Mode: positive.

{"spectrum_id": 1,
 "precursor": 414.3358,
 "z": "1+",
 "peak_list": {"105.0704": 1,"114.0908": 2,"119.0834": 1,"123.0793": 2,"124.1120": 2,"126.1277": [3, "C8H16N+"],"147.1182": 1,"149.1343": 3,"159.1167": [1, "C12H15+"],"161.0979": 2,"161.1324": 26,"162.1349": 5,"163.1134": 1,"201.1633": 1,"213.1643": 3,"253.1948": [4, "C19H25+"],"271.2056": [30, "C19H27O+"],"272.2089": 5,"396.3252": [23, "C27H42NO+"],"397.3267": 8,"398.3367": 1,"414.3359": [100, "precursor"]}}
Result: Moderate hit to Solasodine, CC1CCC2(NC1)OC1CC3C4CC=C5CC(O)CCC5(C)C4CCC3(C)C1C2C; C27H43NO2 as [M+H]+. The formula is firmer than the structure. Belongs to Steroids and steroid derivatives. Retention 307 s.

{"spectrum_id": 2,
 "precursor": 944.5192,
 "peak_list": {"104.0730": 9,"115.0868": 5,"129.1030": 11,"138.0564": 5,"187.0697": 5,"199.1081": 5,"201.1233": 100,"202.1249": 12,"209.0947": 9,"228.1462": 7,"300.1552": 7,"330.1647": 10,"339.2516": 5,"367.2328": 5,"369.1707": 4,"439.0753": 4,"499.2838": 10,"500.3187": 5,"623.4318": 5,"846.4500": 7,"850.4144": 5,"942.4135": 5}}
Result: Unknown. Retention 332 s.

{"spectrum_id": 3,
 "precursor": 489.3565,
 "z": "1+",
 "peak_list": {"145.1030": 20,"147.1175": [21, "C11H15+"],"159.1148": 20,"161.1339": 15,"173.1286": 14,"175.1473": [22, "C13H19+"],"177.1621": 25,"187.1478": [33, "C14H19+"],"189.1631": [50, "C14H21+"],"191.1453": 13,"191.1800": [15, "C14H23+"],"196.0608": 13,"201.1632": [45, "C15H21+"],"203.1802": 29,"205.1592": [100, "C14H21O+"],"206.1660": [14, "C14H22O+•"],"207.1758": 16,"219.1757": 30,"395.3326": 15,"407.3300": [45, "C29H43O+"],"408.3350": 13,"425.3361": 14}}
Result: Formula C30H48O5, ion [M+H]+. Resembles euscaphic acid (CC1CCC2(C(=O)O)CCC3(C)C(=CCC4C5(C)CC(O)C(O)C(C)(C)C5CCC43C)C2C1(C)O) but not peak for peak; possibly an isomer. Belongs to Prenol lipids. Retention 343 s.

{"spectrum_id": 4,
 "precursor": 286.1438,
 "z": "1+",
 "peak_list": {"112.0747": [4, "C6H10NO+ (*C(=O)N1CCCCC1)"],"115.0543": [32, "C9H7+"],"116.0579": 4,"117.0679": 5,"135.0450": 38,"143.0498": [35, "C10H7O+"],"144.0524": 4,"159.0392": 4,"171.0460": 31,"172.0531": 6,"173.0591": [5, "C11H9O2+ (*C=CC=Cc1ccc2c(c1)OCO2)"],"185.0957": [6, "C13H13O+"],"201.0548": [100, "C12H9O3+ (*C(=O)C=CC=Cc1ccc2c(c1)OCO2)"],"202.0591": 12,"215.1017": 6,"240.2613": 3,"258.1523": 3,"263.9072": 4,"284.2927": 3,"286.1401": [13, "precursor"]}}
Result: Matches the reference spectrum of Piperine. Formula C17H19NO3, ion [M+H]+, structure O=C(C=CC=Cc1ccc2c(c1)OCO2)N1CCCCC1. Belongs to Alkaloids and derivatives. Retention 350 s.

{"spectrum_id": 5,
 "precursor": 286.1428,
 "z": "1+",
 "peak_list": {"103.0539": 1,"112.0758": 2,"115.0537": [24, "C9H7+"],"116.0571": 3,"117.0699": 1,"135.0439": [28, "C8H7O2+"],"136.0474": 3,"143.0490": [24, "C10H7O+"],"144.0529": 2,"151.0994": 3,"159.0436": [7, "C10H7O2+"],"171.0438": [22, "C11H7O2+"],"172.0473": 3,"173.0594": [10, "C11H9O2+ (*C=CC=Cc1ccc2c(c1)OCO2)"],"174.0613": 1,"201.0545": [100, "C12H9O3+ (*C(=O)C=CC=Cc1ccc2c(c1)OCO2)"],"202.0577": 12,"203.0613": 1,"286.1439": [7, "precursor"]}}
Result: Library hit: Piperine; C17H19NO3; [M+H]+; O=C(C=CC=Cc1ccc2c(c1)OCO2)N1CCCCC1. Class: Alkaloids and derivatives. Retention 352 s.

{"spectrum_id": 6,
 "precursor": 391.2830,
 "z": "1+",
 "peak_list": {"107.0855": [9, "C8H11+"],"145.1009": [59, "C11H13+"],"147.1167": [18, "C11H15+"],"149.1323": [21, "C11H17+"],"159.1169": [15, "C12H15+"],"161.1311": 12,"171.1160": [10, "C13H15+"],"173.1311": 10,"185.1323": [12, "C14H17+"],"187.1482": [9, "C14H19+"],"199.1481": [37, "C15H19+"],"201.1633": [19, "C15H21+"],"213.1633": [22, "C16H21+"],"215.1801": [32, "C16H23+"],"227.1790": [14, "C17H23+"],"245.1536": [15, "C16H21O2+"],"309.2561": [100, "C23H33+"],"310.2616": 18,"319.2375": 9,"337.2522": [26, "C24H33O+"],"355.2636": [39, "C24H35O2+"],"356.2637": 9}}
Result: Neutral formula C24H38O4 ([M+H]+); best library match 12-Ketolithocholic acid, SMILES CC(CCC(=O)O)C1CCC2C3CCC4CC(O)CCC4(C)C3CC(=O)C12C. (Steroids and steroid derivatives). Retention 367 s.

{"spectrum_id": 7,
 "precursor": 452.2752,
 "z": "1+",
 "peak_list": {"105.0499": 7,"107.0846": [8, "C8H11+"],"121.1007": [7, "C9H13+"],"137.0586": [11, "C8H9O2+"],"155.0060": 9,"159.1151": 8,"169.0999": 7,"173.1375": 7,"177.0883": 11,"189.1610": 13,"197.1322": [10, "C15H17+"],"199.1461": 8,"201.1630": [12, "C15H21+"],"203.1079": 7,"205.1548": 10,"213.1288": 8,"280.2644": [16, "C18H34NO+"],"287.1999": [8, "C19H27O2+"],"311.2573": [100, "C19H35O3+"],"312.2631": 30,"399.3294": 9,"413.2985": 12}}
Result: [M+H]+ of LPE 16:1, C21H42NO7P (rule-based lipid annotation). Retention 377 s.

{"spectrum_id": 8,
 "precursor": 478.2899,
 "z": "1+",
 "peak_list": {"93.0710": 6,"95.0822": 6,"105.0726": 4,"107.0848": [4, "C8H11+"],"109.1025": 5,"130.0530": 3,"135.0480": 4,"135.1140": 5,"147.1189": 6,"149.0988": 4,"149.1319": [5, "C11H17+"],"159.1151": 4,"165.0910": [40, "C10H13O2+"],"187.1477": 3,"203.1755": 3,"205.1198": 7,"263.2302": 4,"306.2782": [100, "C20H36NO+"],"307.2832": 22,"337.2747": [50, "C21H37O3+"],"338.2403": 4,"338.2808": 15}}
Result: lysophosphatidylethanolamine; LPE 18:2; C23H44NO7P; [M+H]+. Retention 391 s.

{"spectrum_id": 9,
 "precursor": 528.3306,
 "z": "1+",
 "peak_list": {"135.1161": [17, "C10H15+"],"147.1172": [11, "C11H15+"],"149.1310": 11,"161.1322": [14, "C12H17+"],"187.1486": [10, "C14H19+"],"199.1477": [10, "C15H19+"],"201.1645": [19, "C15H21+"],"211.1467": [15, "C16H19+"],"213.1649": 10,"215.1806": 27,"218.0815": [12, "C12H12NO3+"],"225.1635": [10, "C17H21+"],"229.1587": [13, "C16H21O+"],"229.1952": [10, "C17H25+"],"236.0925": [35, "C12H14NO4+"],"257.1892": [10, "C18H25O+"],"321.2574": [22, "C24H33+"],"339.2680": [59, "C24H35O+"],"340.2712": 12,"382.2016": [10, "C23H28NO4+"],"492.3122": [100, "C31H42NO4+"],"493.3150": 35}}
Result: Likely formula C31H45NO6 ([M+H]+, ion C31H46NO6+). Class: Steroids and steroid derivatives. Retention 431 s.
Possible structures for C31H45NO6 [M+H]+ (probability): 0.18 CC(CCC(=O)Nc1ccc(O)c(C(=O)O)c1)C1CCC2C3CCC4CC(O)CCC4(C)C3CC(O)C12C (in silico); 0.06 CC(CCC(=O)Nc1ccc(O)c(C(=O)O)c1)C1CCC2C3C(O)CC4CC(O)CCC4(C)C3CCC12C; 0.76 not listed

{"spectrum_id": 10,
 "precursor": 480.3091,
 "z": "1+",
 "peak_list": {"95.0861": [6, "C7H11+"],"109.1006": [8, "C8H13+"],"121.1038": 5,"123.1175": [6, "C9H15+"],"149.0955": [19, "C10H13O+"],"155.0127": 8,"165.0907": [56, "C10H13O2+"],"166.0953": 14,"173.0148": 4,"177.0932": 6,"184.0685": 5,"189.1285": 5,"203.1092": 7,"205.1232": [8, "C13H17O2+"],"216.0626": [8, "C5H15NO6P+"],"308.2930": [33, "C20H38NO+"],"309.3016": 6,"311.2607": 7,"339.2879": [100, "C21H39O3+"],"340.2935": 29,"425.3410": 3,"443.3364": 5}}
Result: Fragments are those of a lysophosphatidylethanolamine. Mass fits LPE 18:1, C23H46NO7P, as [M+H]+. Retention 444 s.

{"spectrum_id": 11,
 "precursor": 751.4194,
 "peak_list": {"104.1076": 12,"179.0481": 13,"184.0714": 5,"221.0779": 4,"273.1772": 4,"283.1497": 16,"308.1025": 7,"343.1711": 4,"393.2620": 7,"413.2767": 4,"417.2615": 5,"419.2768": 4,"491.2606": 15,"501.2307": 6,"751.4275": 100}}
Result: Not annotated. Retention 466 s.

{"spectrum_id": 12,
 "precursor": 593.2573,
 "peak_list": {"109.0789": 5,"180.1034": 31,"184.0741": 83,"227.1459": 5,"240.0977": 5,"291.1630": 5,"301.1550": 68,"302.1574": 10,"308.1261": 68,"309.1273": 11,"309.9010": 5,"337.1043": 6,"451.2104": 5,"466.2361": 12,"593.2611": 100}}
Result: Not annotated. Retention 494 s.

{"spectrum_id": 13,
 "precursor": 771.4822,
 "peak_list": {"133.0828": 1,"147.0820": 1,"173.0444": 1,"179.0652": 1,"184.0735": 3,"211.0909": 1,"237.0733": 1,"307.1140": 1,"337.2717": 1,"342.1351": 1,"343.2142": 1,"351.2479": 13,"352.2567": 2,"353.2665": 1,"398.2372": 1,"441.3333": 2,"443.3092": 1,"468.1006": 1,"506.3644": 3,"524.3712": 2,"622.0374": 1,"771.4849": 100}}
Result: No confident match or formula. Retention 527 s.

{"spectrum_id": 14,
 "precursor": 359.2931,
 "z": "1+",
 "peak_list": {"93.0708": 24,"95.0853": [40, "C7H11+"],"107.0852": [63, "C8H11+"],"109.1010": [73, "C8H13+"],"119.0848": [35, "C9H11+"],"121.1015": [75, "C9H13+"],"133.1009": [36, "C10H13+"],"135.1167": [100, "C10H15+"],"147.1172": [31, "C11H15+"],"149.1326": [91, "C11H17+"],"159.1172": [18, "C12H15+"],"161.1324": [24, "C12H17+"],"163.1477": [40, "C12H19+"],"175.1490": [22, "C13H19+"],"177.1276": [25, "C12H17O+"],"177.1647": 19,"181.1212": [18, "C11H17O2+"],"187.1479": [22, "C14H19+"],"189.1636": [32, "C14H21+"],"195.1368": [22, "C12H19O2+"],"203.1783": [22, "C15H23+"],"359.2962": [31, "precursor"]}}
Result: Composition C24H39O2+; not identified further. Class: Steroids and steroid derivatives. Retention 530 s.

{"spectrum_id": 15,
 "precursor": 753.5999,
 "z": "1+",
 "peak_list": {"135.1164": [8, "C10H15+"],"149.1321": [12, "C11H17+"],"163.1479": [10, "C12H19+"],"177.1637": [7, "C13H21+"],"181.1215": [5, "C11H17O2+"],"191.1797": 4,"195.1374": [14, "C12H19O2+"],"203.1790": 4,"205.1573": 4,"209.1539": [8, "C13H21O2+"],"217.1947": [5, "C16H25+"],"223.1699": [4, "C14H23O2+"],"235.1689": [5, "C15H23O2+"],"245.2260": [6, "C18H29+"],"249.1849": [10, "C16H25O2+"],"263.2003": [8, "C17H27O2+"],"277.2159": 4,"323.2727": [12, "C24H35+"],"341.2836": [16, "C24H37O+"],"342.2858": 5,"359.2938": [100, "C24H39O2+"],"360.2977": 26}}
Result: Composition C48H81O6+; not identified further. Class: Steroids and steroid derivatives. Retention 532 s.

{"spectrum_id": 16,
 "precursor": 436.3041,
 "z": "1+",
 "peak_list": {"108.0445": [13, "C6H6NO+"],"135.1151": 11,"136.0392": [100, "C7H6NO2+"],"152.0343": [43, "C7H6NO3+"],"154.0484": 36,"180.0297": [15, "C8H6NO4+"],"204.0642": [13, "C11H10NO3+"],"218.0823": 18,"232.0971": [21, "C13H14NO3+"],"236.0912": [15, "C12H14NO4+"],"246.1106": 16,"250.1095": 10,"259.0630": 24,"260.1265": 11,"264.1223": [18, "C14H18NO4+"],"278.1411": 10,"292.1523": [10, "C16H22NO4+"],"317.1788": 9,"320.1844": [9, "C18H26NO4+"],"400.2840": [25, "C25H38NO3+"],"418.2938": [79, "C25H40NO4+"],"419.2994": 17}}
Result: Likely formula C25H41NO5 ([M+H]+, ion C25H42NO5+). Class: Benzene and substituted derivatives. Retention 542 s.
Possible structures for C25H41NO5 [M+H]+ (probability): 0.21 CCCCCCC(O)CCCCCCCCCCC(=O)Nc1ccc(O)c(C(=O)O)c1 (in silico); 0.79 not listed

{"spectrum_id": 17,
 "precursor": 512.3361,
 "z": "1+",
 "peak_list": {"109.1022": 13,"121.1010": [15, "C9H13+"],"135.1163": [25, "C10H15+"],"136.0396": [13, "C7H6NO2+"],"149.1331": [29, "C11H17+"],"154.0490": [20, "C7H8NO3+"],"163.1479": [21, "C12H19+"],"175.1500": 15,"177.1259": 38,"189.1626": [26, "C14H21+"],"191.1424": [17, "C13H19O+"],"213.1639": [19, "C16H21+"],"218.0818": [17, "C12H12NO3+"],"236.0911": [39, "C12H14NO4+"],"323.2734": [39, "C24H35+"],"324.2759": 15,"330.1688": [12, "C19H24NO4+"],"332.1836": [18, "C19H26NO4+"],"341.2841": [44, "C24H37O+"],"342.2859": 17,"494.3249": [100, "C31H44NO4+"],"495.3318": [30, "C31H45NO4+•"]}}
Result: Likely formula C31H45NO5 ([M+H]+, ion C31H46NO5+). Class: Steroids and steroid derivatives. Retention 542 s.
Possible structures for C31H45NO5 [M+H]+ (probability): 0.20 CC(CCC(=O)Nc1ccc(O)c(C(=O)O)c1)C1CCC2C3CCC4CC(O)CCC4(C)C3CCC12C (in silico); 0.05 CC(CCC(=O)Nc1ccc(O)c(C(=O)O)c1)C1CCC2C3C(O)CC4CCCCC4(C)C3CCC12C; 0.75 not listed

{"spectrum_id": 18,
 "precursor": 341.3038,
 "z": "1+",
 "peak_list": {"79.0524": 15,"81.0706": [24, "C6H9+"],"91.0541": [52, "C7H7+"],"93.0700": [70, "C7H9+"],"95.0855": [95, "C7H11+"],"105.0693": [55, "C8H9+"],"107.0854": [67, "C8H11+"],"109.1014": [80, "C8H13+"],"119.0853": [48, "C9H11+"],"121.1006": [100, "C9H13+"],"123.1170": [18, "C9H15+"],"133.1014": [59, "C10H13+"],"135.1165": [79, "C10H15+"],"137.1341": 10,"147.1176": [38, "C11H15+"],"149.1322": [19, "C11H17+"],"161.1317": [21, "C12H17+"],"163.1494": 12,"175.1476": [15, "C13H19+"],"191.1834": 11,"287.2760": 9,"323.2918": 9}}
Result: Composition C21H41O3+; not identified further. Retention 558 s.

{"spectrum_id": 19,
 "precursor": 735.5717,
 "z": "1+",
 "peak_list": {"165.0904": [5, "C10H13O2+"],"179.0482": 4,"184.0740": 4,"233.0561": 1,"281.1741": 1,"308.0919": 5,"377.2659": 18,"378.2664": 5,"379.2815": 100,"380.2859": 22,"381.2873": 3,"605.4018": 2}}
Result: Composition C42H80NaO8+; not identified further. Retention 646 s.

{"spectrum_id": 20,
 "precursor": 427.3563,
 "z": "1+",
 "peak_list": {"135.0807": [7, "C9H11O+"],"137.0948": 7,"149.0959": [24, "C10H13O+"],"151.0766": 6,"161.0951": [5, "C11H13O+"],"163.1123": [12, "C11H15O+"],"165.0911": [100, "C10H13O2+"],"166.0931": 14,"173.1320": [6, "C13H17+"],"175.1120": [6, "C12H15O+"],"177.0898": [21, "C11H13O2+"],"187.1100": 6,"189.0890": 8,"189.1310": 5,"191.1075": [24, "C12H15O2+"],"201.1274": [6, "C14H17O+"],"203.1077": [12, "C13H15O2+"],"204.1127": 6,"205.1238": 27,"206.1241": 7,"219.1410": 8,"231.1382": [6, "C15H19O2+"]}}
Result: Composition C29H47O2+; not identified further. Class: Prenol lipids. Retention 702 s.
Possible structures for C29H46O2 [M+H]+ (probability): 0.45 CC(C)=CCCC(C)=CCCC(C)CCCC1(C)CCc2c(C)c(O)c(C)c(C)c2O1; 0.55 not listed

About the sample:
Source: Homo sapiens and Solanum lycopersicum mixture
MS platform: maXis
Preparation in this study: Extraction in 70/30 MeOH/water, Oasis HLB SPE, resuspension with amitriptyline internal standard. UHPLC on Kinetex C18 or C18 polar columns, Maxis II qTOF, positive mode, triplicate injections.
Serum percent: 20
Material: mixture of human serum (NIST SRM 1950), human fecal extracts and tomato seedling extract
Extract: 70/30 methanol/water, SPE Oasis HLB
Project: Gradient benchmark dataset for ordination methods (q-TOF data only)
